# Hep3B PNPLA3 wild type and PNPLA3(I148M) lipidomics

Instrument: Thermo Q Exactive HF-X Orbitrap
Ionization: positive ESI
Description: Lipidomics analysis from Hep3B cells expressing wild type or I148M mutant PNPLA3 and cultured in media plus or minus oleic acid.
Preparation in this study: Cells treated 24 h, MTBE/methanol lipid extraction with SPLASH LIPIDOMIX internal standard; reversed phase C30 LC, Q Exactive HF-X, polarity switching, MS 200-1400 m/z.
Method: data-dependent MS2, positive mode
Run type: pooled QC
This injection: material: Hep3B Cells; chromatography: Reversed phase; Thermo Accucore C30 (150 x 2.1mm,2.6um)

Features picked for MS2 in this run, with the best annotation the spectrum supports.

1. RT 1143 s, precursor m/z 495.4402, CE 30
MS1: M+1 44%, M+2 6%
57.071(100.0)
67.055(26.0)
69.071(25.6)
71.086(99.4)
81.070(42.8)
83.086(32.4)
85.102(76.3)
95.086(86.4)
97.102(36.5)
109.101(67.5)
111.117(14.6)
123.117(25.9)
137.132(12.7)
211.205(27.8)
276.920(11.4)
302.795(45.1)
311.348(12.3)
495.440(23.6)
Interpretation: Likely formula C31H60O5 ([M+H-H2O]+, ion C31H59O4+). Likely class: Glycerolipids. Estimated probability 0.99.
Assigned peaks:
- 57.071 C4H9+
- 67.055 C5H7+
- 69.071 C5H9+
- 71.086 C5H11+
- 81.070 C6H9+
- 83.086 C6H11+
- 85.102 C6H13+
- 95.086 C7H11+
- 97.102 C7H13+
- 109.101 C8H13+
- 111.117 C8H15+
- 123.117 C9H15+
- 137.132 C10H17+
- 211.205 C14H27O+
- 495.440 C31H59O4+ (precursor)

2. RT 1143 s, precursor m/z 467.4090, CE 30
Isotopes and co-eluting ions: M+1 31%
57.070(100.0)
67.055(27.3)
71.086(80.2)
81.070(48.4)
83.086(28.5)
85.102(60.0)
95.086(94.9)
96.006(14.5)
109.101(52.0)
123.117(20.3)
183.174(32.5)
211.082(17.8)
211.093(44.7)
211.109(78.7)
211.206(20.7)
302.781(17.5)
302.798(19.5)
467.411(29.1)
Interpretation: Tentative composition C29H55O4+.
Assigned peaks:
- 57.070 C4H9+
- 67.055 C5H7+
- 71.086 C5H11+
- 81.070 C6H9+
- 83.086 C6H11+
- 85.102 C6H13+
- 95.086 C7H11+
- 109.101 C8H13+
- 123.117 C9H15+
- 183.174 C12H23O+
- 211.206 C14H27O+
- 467.411 C29H55O4+ (precursor)

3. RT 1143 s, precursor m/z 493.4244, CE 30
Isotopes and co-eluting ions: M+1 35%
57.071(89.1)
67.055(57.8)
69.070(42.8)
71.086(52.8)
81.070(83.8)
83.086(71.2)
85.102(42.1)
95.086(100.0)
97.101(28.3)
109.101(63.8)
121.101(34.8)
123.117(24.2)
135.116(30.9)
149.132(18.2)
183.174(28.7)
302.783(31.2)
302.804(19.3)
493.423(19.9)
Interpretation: Tentative composition C31H57O4+.
Assigned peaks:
- 57.071 C4H9+
- 67.055 C5H7+
- 69.070 C5H9+
- 71.086 C5H11+
- 81.070 C6H9+
- 83.086 C6H11+
- 85.102 C6H13+
- 95.086 C7H11+
- 97.101 C7H13+
- 109.101 C8H13+
- 121.101 C9H13+
- 123.117 C9H15+
- 135.116 C10H15+
- 149.132 C11H17+
- 183.174 C12H23O+
- 493.423 C31H57O4+ (precursor)

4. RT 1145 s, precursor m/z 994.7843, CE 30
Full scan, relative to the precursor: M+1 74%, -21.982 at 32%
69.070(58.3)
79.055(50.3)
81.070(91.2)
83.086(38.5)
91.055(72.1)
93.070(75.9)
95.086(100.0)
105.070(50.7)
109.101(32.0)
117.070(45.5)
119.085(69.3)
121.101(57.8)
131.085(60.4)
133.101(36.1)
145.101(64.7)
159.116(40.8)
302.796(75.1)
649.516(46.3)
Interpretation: Tentative composition C65H104NO6+.
Assigned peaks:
- 69.070 C5H9+
- 79.055 C6H7+
- 81.070 C6H9+
- 83.086 C6H11+
- 91.055 C7H7+
- 93.070 C7H9+
- 95.086 C7H11+
- 105.070 C8H9+
- 109.101 C8H13+
- 117.070 C9H9+
- 119.085 C9H11+
- 121.101 C9H13+
- 131.085 C10H11+
- 133.101 C10H13+
- 145.101 C11H13+
- 159.116 C12H15+

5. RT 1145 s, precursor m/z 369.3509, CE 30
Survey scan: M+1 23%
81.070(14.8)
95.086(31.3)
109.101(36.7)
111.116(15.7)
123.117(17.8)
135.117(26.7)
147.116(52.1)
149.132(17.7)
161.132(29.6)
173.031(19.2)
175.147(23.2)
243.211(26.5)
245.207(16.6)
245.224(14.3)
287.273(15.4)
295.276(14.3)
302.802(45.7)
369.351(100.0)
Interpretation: Composition C27H45+; not identified further. Estimated probability 0.96.
Assigned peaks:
- 81.070 C6H9+
- 95.086 C7H11+
- 109.101 C8H13+
- 111.116 C8H15+
- 123.117 C9H15+
- 135.117 C10H15+
- 147.116 C11H15+
- 149.132 C11H17+
- 161.132 C12H17+
- 243.211 C18H27+
- 369.351 C27H45+ (precursor)

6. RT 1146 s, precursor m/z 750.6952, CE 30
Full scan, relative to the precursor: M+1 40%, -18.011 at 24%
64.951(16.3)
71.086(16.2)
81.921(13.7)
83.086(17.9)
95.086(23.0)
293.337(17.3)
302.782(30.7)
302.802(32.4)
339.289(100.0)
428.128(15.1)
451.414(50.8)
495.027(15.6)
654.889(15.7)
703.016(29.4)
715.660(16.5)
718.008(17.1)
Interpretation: DG 18:1_26:1, C47H88O5, [M+NH4]+; diacylglycerol by its class-specific fragments.
Assigned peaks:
- 71.086 C5H11+
- 83.086 C6H11+
- 95.086 C7H11+
- 451.414 C29H55O3+
- 715.660 C47H87O4+ loss of H2O + NH3

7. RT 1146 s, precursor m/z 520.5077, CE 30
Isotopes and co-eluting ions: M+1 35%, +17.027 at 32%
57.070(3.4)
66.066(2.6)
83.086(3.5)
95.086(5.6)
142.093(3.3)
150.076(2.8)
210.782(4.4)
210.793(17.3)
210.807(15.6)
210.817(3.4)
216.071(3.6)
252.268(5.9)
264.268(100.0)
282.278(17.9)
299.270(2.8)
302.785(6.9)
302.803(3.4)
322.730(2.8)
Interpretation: Formula only (level 4): ion C34H66NO2+; adduct uncertain.
Assigned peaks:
- 95.086 C7H11+

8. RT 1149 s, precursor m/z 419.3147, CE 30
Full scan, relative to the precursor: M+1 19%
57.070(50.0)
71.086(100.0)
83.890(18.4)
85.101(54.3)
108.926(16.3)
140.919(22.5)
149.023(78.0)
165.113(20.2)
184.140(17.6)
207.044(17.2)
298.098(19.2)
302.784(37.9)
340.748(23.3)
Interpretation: Likely formula C26H42O4 ([M+H]+, ion C26H43O4+). Estimated probability 0.90.
Assigned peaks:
- 57.070 C4H9+
- 71.086 C5H11+
- 85.101 C6H13+
- 149.023 C8H5O3+
- 165.113 C7H17O4+
Chance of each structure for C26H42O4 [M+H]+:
- 0.30 Diisononyl phthalate, CC(C)CCCCCCOC(=O)c1ccccc1C(=O)OCCCCCCC(C)C
- 0.05 Bis(3,5,5-trimethylhexyl) phthalate, CC(CCOC(=O)c1ccccc1C(=O)OCCC(C)CC(C)(C)C)CC(C)(C)C
- 0.03 bis(2,4-dimethylheptyl) benzene-1,2-dicarboxylate, CCCC(C)CC(C)COC(=O)c1ccccc1C(=O)OCC(C)CC(C)CCC
- 0.62 none of these

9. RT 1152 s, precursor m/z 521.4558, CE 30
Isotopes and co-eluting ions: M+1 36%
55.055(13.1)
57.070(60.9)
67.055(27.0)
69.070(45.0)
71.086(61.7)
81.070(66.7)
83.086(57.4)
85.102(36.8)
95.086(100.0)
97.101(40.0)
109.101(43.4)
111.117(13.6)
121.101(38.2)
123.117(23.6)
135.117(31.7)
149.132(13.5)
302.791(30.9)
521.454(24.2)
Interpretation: Composition C33H61O4+; not identified further. Estimated probability 0.99.
Assigned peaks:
- 55.055 C4H7+
- 57.070 C4H9+
- 67.055 C5H7+
- 69.070 C5H9+
- 71.086 C5H11+
- 81.070 C6H9+
- 83.086 C6H11+
- 85.102 C6H13+
- 95.086 C7H11+
- 97.101 C7H13+
- 109.101 C8H13+
- 111.117 C8H15+
- 121.101 C9H13+
- 123.117 C9H15+
- 135.117 C10H15+
- 149.132 C11H17+
- 521.454 C33H61O4+ (precursor)

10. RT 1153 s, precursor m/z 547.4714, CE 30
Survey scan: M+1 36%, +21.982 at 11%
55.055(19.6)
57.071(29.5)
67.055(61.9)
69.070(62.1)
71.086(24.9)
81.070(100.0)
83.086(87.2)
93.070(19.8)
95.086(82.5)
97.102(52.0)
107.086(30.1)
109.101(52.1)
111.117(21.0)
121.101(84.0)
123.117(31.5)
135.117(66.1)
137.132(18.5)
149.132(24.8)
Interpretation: Composition C35H63O4+; not identified further. Estimated probability 0.99.
Assigned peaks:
- 55.055 C4H7+
- 57.071 C4H9+
- 67.055 C5H7+
- 69.070 C5H9+
- 71.086 C5H11+
- 81.070 C6H9+
- 83.086 C6H11+
- 93.070 C7H9+
- 95.086 C7H11+
- 97.102 C7H13+
- 107.086 C8H11+
- 109.101 C8H13+
- 111.117 C8H15+
- 121.101 C9H13+
- 123.117 C9H15+
- 135.117 C10H15+
- 137.132 C10H17+
- 149.132 C11H17+

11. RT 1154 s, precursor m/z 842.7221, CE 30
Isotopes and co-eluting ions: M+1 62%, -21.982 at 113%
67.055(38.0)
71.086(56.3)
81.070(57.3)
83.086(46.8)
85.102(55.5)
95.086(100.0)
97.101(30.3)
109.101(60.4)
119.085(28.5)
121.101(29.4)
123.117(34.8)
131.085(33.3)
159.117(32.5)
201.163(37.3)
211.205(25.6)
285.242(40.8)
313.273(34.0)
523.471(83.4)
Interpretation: Likely formula C53H92O6 ([M+NH4]+, ion C53H96NO6+). Estimated probability 0.97.
Assigned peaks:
- 67.055 C5H7+
- 71.086 C5H11+
- 81.070 C6H9+
- 83.086 C6H11+
- 85.102 C6H13+
- 95.086 C7H11+
- 97.101 C7H13+
- 109.101 C8H13+
- 119.085 C9H11+
- 121.101 C9H13+
- 123.117 C9H15+
- 131.085 C10H11+
- 159.117 C12H15+
- 201.163 C15H21+
- 211.205 C14H27O+

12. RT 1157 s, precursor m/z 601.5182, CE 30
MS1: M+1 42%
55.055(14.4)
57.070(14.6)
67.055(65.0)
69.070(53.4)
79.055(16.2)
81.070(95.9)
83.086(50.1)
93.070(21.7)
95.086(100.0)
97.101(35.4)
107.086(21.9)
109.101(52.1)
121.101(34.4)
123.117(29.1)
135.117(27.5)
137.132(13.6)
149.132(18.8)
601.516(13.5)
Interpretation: Composition C39H69O4+; not identified further. Estimated probability 0.99.
Assigned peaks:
- 55.055 C4H7+
- 57.070 C4H9+
- 67.055 C5H7+
- 69.070 C5H9+
- 79.055 C6H7+
- 81.070 C6H9+
- 83.086 C6H11+
- 93.070 C7H9+
- 95.086 C7H11+
- 97.101 C7H13+
- 107.086 C8H11+
- 109.101 C8H13+
- 121.101 C9H13+
- 123.117 C9H15+
- 135.117 C10H15+
- 137.132 C10H17+
- 149.132 C11H17+
- 601.516 C39H69O4+ (precursor)

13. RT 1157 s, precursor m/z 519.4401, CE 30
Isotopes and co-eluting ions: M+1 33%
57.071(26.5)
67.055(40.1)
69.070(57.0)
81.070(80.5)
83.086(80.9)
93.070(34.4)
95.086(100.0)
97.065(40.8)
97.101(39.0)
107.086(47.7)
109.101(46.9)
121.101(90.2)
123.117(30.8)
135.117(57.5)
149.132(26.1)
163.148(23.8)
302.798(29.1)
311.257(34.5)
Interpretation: Composition C33H59O4+; not identified further. Estimated probability 0.93.
Assigned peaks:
- 57.071 C4H9+
- 67.055 C5H7+
- 69.070 C5H9+
- 81.070 C6H9+
- 83.086 C6H11+
- 93.070 C7H9+
- 95.086 C7H11+
- 97.065 C6H9O+
- 97.101 C7H13+
- 107.086 C8H11+
- 109.101 C8H13+
- 121.101 C9H13+
- 123.117 C9H15+
- 135.117 C10H15+
- 149.132 C11H17+
- 163.148 C12H19+

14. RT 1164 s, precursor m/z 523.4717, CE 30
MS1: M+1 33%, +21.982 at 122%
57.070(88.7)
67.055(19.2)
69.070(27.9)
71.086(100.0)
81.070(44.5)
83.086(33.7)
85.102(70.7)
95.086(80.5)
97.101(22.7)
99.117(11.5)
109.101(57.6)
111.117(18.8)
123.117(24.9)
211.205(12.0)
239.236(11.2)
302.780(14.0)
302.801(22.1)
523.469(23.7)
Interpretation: Likely formula C33H64O5 ([M+H-H2O]+, ion C33H63O4+). Estimated probability 0.94.
Assigned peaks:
- 57.070 C4H9+
- 67.055 C5H7+
- 69.070 C5H9+
- 71.086 C5H11+
- 81.070 C6H9+
- 83.086 C6H11+
- 85.102 C6H13+
- 95.086 C7H11+
- 97.101 C7H13+
- 99.117 C7H15+
- 109.101 C8H13+
- 111.117 C8H15+
- 123.117 C9H15+
- 211.205 C14H27O+
- 523.469 C33H63O4+ (precursor)

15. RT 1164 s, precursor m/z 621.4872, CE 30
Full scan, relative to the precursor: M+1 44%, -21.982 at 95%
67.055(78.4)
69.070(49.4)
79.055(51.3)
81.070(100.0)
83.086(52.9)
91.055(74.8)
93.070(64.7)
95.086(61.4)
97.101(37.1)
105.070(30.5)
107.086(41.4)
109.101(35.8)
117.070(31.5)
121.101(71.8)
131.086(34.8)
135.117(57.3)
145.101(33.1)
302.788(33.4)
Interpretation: Likely formula C41H66O5 ([M+H-H2O]+, ion C41H65O4+). Likely class: Glycerolipids. Estimated probability 0.90.
Assigned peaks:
- 67.055 C5H7+
- 69.070 C5H9+
- 79.055 C6H7+
- 81.070 C6H9+
- 83.086 C6H11+
- 91.055 C7H7+
- 93.070 C7H9+
- 95.086 C7H11+
- 97.101 C7H13+
- 105.070 C8H9+
- 107.086 C8H11+
- 109.101 C8H13+
- 117.070 C9H9+
- 121.101 C9H13+
- 131.086 C10H11+
- 135.117 C10H15+
- 145.101 C11H13+

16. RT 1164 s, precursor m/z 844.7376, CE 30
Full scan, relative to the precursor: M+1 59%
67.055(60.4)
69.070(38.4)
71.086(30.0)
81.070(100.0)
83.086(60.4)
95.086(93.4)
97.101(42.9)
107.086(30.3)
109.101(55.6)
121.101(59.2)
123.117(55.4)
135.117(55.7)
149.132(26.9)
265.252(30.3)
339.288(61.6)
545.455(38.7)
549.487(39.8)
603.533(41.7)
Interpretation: Level 3: TG 50:4 | C53H94O6 | [M+NH4]+.
Assigned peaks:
- 67.055 C5H7+
- 69.070 C5H9+
- 71.086 C5H11+
- 81.070 C6H9+
- 83.086 C6H11+
- 95.086 C7H11+
- 97.101 C7H13+
- 107.086 C8H11+
- 109.101 C8H13+
- 121.101 C9H13+
- 123.117 C9H15+
- 135.117 C10H15+
- 149.132 C11H17+
- 265.252 C18H33O+

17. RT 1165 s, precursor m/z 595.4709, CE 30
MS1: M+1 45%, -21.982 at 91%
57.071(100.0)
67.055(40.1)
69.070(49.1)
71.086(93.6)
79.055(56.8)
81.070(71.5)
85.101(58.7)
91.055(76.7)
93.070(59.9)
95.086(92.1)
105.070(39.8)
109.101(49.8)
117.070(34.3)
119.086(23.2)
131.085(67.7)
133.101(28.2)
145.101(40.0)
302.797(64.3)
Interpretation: Composition C39H63O4+; not identified further. Estimated probability 0.90.
Assigned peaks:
- 57.071 C4H9+
- 67.055 C5H7+
- 69.070 C5H9+
- 71.086 C5H11+
- 79.055 C6H7+
- 81.070 C6H9+
- 85.101 C6H13+
- 91.055 C7H7+
- 93.070 C7H9+
- 95.086 C7H11+
- 105.070 C8H9+
- 109.101 C8H13+
- 117.070 C9H9+
- 119.086 C9H11+
- 131.085 C10H11+
- 133.101 C10H13+
- 145.101 C11H13+

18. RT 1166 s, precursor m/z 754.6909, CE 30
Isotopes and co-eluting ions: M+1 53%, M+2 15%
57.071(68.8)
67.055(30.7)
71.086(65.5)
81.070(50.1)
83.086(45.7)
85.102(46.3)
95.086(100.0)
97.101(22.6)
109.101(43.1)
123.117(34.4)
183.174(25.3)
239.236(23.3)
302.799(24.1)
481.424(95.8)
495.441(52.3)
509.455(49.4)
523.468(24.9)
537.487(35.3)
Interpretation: Composition C46H92NO6+; not identified further. Estimated probability 0.99.
Assigned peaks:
- 57.071 C4H9+
- 67.055 C5H7+
- 71.086 C5H11+
- 81.070 C6H9+
- 83.086 C6H11+
- 85.102 C6H13+
- 95.086 C7H11+
- 97.101 C7H13+
- 109.101 C8H13+
- 123.117 C9H15+
- 183.174 C12H23O+
- 495.441 C31H59O4+

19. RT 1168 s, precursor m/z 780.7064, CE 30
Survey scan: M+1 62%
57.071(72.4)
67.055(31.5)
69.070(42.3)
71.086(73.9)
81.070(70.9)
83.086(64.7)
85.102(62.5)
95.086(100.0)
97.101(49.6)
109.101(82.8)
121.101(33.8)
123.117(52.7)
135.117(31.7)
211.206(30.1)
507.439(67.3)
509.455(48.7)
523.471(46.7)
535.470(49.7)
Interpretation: Lipid: TG 45:1 (C48H90O6, [M+NH4]+).
Assigned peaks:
- 57.071 C4H9+
- 67.055 C5H7+
- 69.070 C5H9+
- 71.086 C5H11+
- 81.070 C6H9+
- 83.086 C6H11+
- 85.102 C6H13+
- 95.086 C7H11+
- 97.101 C7H13+
- 109.101 C8H13+
- 121.101 C9H13+
- 123.117 C9H15+
- 135.117 C10H15+
- 211.206 C14H27O+

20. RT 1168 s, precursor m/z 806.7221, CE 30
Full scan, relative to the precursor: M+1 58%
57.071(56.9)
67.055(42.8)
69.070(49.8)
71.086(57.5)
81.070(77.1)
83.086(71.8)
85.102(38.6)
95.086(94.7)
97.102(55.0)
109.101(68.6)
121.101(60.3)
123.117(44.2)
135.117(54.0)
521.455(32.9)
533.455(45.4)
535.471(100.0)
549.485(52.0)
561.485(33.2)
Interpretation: Lipid: TG 47:2 (C50H92O6, [M+NH4]+). Sum composition; the individual chains are not resolved.
Assigned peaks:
- 57.071 C4H9+
- 67.055 C5H7+
- 69.070 C5H9+
- 71.086 C5H11+
- 81.070 C6H9+
- 83.086 C6H11+
- 85.102 C6H13+
- 95.086 C7H11+
- 97.102 C7H13+
- 109.101 C8H13+
- 121.101 C9H13+
- 123.117 C9H15+
- 135.117 C10H15+

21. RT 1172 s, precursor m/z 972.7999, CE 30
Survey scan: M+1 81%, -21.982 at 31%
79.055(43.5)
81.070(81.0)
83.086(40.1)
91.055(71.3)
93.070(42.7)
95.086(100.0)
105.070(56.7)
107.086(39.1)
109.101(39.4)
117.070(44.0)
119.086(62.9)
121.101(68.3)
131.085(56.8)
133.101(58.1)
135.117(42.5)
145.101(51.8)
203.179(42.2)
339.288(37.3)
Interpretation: Tentative composition C63H106NO6+.
Assigned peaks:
- 79.055 C6H7+
- 81.070 C6H9+
- 83.086 C6H11+
- 91.055 C7H7+
- 93.070 C7H9+
- 95.086 C7H11+
- 105.070 C8H9+
- 107.086 C8H11+
- 109.101 C8H13+
- 117.070 C9H9+
- 119.086 C9H11+
- 121.101 C9H13+
- 131.085 C10H11+
- 133.101 C10H13+
- 135.117 C10H15+
- 145.101 C11H13+
- 203.179 C15H23+

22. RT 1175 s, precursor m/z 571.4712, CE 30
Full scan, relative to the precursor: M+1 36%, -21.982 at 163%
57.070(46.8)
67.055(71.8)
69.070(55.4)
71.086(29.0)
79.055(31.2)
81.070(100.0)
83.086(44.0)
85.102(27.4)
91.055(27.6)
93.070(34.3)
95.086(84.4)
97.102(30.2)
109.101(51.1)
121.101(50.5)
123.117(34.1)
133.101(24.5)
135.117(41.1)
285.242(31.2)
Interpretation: Composition C35H64NaO4+; not identified further. Another ion of the same compound would help confirm this. Estimated probability 0.96.
Assigned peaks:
- 57.070 C4H9+
- 67.055 C5H7+
- 69.070 C5H9+
- 71.086 C5H11+
- 79.055 C6H7+
- 81.070 C6H9+
- 83.086 C6H11+
- 85.102 C6H13+
- 91.055 C7H7+
- 93.070 C7H9+
- 95.086 C7H11+
- 97.102 C7H13+
- 109.101 C8H13+
- 121.101 C9H13+
- 123.117 C9H15+
- 133.101 C10H13+
- 135.117 C10H15+

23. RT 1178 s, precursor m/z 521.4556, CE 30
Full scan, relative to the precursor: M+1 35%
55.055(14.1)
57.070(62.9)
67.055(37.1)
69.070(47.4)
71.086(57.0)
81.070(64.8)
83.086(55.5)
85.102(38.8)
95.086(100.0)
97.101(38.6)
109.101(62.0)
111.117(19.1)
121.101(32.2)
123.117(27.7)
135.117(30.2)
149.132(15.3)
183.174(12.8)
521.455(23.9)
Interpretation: Composition C33H61O4+; not identified further. Estimated probability 0.99.
Assigned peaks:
- 55.055 C4H7+
- 57.070 C4H9+
- 67.055 C5H7+
- 69.070 C5H9+
- 71.086 C5H11+
- 81.070 C6H9+
- 83.086 C6H11+
- 85.102 C6H13+
- 95.086 C7H11+
- 97.101 C7H13+
- 109.101 C8H13+
- 111.117 C8H15+
- 121.101 C9H13+
- 123.117 C9H15+
- 135.117 C10H15+
- 149.132 C11H17+
- 183.174 C12H23O+
- 521.455 C33H61O4+ (precursor)

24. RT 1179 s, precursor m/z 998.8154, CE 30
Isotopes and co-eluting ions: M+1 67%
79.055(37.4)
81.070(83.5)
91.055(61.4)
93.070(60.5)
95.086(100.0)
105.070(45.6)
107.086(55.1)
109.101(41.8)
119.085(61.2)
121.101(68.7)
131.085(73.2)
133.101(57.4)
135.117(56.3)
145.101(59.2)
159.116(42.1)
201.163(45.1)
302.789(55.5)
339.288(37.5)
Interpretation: Tentative composition C65H108NO6+.
Assigned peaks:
- 79.055 C6H7+
- 81.070 C6H9+
- 91.055 C7H7+
- 93.070 C7H9+
- 95.086 C7H11+
- 105.070 C8H9+
- 107.086 C8H11+
- 109.101 C8H13+
- 119.085 C9H11+
- 121.101 C9H13+
- 131.085 C10H11+
- 133.101 C10H13+
- 135.117 C10H15+
- 145.101 C11H13+
- 159.116 C12H15+
- 201.163 C15H21+

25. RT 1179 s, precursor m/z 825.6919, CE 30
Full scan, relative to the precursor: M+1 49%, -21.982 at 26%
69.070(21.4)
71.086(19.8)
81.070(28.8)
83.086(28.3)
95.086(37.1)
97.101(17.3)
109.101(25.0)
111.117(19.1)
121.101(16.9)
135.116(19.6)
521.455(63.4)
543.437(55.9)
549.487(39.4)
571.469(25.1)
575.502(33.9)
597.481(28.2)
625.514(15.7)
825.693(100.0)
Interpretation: Likely formula C51H94O6 ([M+Na]+, ion C51H94NaO6+). Estimated probability 0.90.
Assigned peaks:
- 69.070 C5H9+
- 71.086 C5H11+
- 81.070 C6H9+
- 83.086 C6H11+
- 95.086 C7H11+
- 97.101 C7H13+
- 109.101 C8H13+
- 111.117 C8H15+
- 121.101 C9H13+
- 135.116 C10H15+
- 521.455 C31H62NaO4+
- 549.487 C33H66NaO4+
- 575.502 C35H68NaO4+
- 825.693 C51H94NaO6+ (precursor)

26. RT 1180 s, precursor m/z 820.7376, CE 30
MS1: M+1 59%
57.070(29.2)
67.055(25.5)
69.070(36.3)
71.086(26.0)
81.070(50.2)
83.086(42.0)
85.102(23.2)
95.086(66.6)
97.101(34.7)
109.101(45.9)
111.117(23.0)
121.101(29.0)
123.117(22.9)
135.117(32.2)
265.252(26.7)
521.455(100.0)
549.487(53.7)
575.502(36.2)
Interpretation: [M+NH4]+ of TG 48:2, C51H94O6 (rule-based lipid annotation).
Assigned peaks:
- 57.070 C4H9+
- 67.055 C5H7+
- 69.070 C5H9+
- 71.086 C5H11+
- 81.070 C6H9+
- 83.086 C6H11+
- 85.102 C6H13+
- 95.086 C7H11+
- 97.101 C7H13+
- 109.101 C8H13+
- 111.117 C8H15+
- 121.101 C9H13+
- 123.117 C9H15+
- 135.117 C10H15+
- 265.252 C18H33O+

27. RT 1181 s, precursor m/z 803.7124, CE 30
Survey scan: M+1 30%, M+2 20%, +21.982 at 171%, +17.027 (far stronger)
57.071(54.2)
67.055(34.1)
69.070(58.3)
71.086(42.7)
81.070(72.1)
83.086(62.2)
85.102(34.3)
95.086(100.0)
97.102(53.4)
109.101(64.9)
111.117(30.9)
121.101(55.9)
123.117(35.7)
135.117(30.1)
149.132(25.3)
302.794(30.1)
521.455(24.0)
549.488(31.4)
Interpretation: Likely formula C51H94O6 ([M+H]+, ion C51H95O6+). Likely class: Glycerolipids. Estimated probability 0.95.
Assigned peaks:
- 57.071 C4H9+
- 67.055 C5H7+
- 69.070 C5H9+
- 71.086 C5H11+
- 81.070 C6H9+
- 83.086 C6H11+
- 85.102 C6H13+
- 95.086 C7H11+
- 97.102 C7H13+
- 109.101 C8H13+
- 111.117 C8H15+
- 121.101 C9H13+
- 123.117 C9H15+
- 135.117 C10H15+
- 149.132 C11H17+
- 549.488 C35H65O4+

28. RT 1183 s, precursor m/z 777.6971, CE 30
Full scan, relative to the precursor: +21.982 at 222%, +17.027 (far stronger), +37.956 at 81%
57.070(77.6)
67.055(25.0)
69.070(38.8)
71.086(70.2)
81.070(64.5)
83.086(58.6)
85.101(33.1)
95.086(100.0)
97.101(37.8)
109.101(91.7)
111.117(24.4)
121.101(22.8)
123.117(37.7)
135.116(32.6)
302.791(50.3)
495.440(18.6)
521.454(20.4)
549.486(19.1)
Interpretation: Tentative composition C49H93O6+. Estimated probability 0.51.
Assigned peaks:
- 57.070 C4H9+
- 67.055 C5H7+
- 69.070 C5H9+
- 71.086 C5H11+
- 81.070 C6H9+
- 83.086 C6H11+
- 85.101 C6H13+
- 95.086 C7H11+
- 97.101 C7H13+
- 109.101 C8H13+
- 111.117 C8H15+
- 121.101 C9H13+
- 123.117 C9H15+
- 135.116 C10H15+

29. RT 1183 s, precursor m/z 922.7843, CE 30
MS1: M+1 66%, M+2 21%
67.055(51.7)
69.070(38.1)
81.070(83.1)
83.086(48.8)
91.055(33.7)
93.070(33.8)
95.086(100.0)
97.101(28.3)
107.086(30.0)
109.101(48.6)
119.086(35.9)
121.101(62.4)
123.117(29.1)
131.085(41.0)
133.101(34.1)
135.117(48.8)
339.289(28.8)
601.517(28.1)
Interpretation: Tentative composition C59H104NO6+.
Assigned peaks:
- 67.055 C5H7+
- 69.070 C5H9+
- 81.070 C6H9+
- 83.086 C6H11+
- 91.055 C7H7+
- 93.070 C7H9+
- 95.086 C7H11+
- 97.101 C7H13+
- 107.086 C8H11+
- 109.101 C8H13+
- 119.086 C9H11+
- 121.101 C9H13+
- 123.117 C9H15+
- 131.085 C10H11+
- 133.101 C10H13+
- 135.117 C10H15+
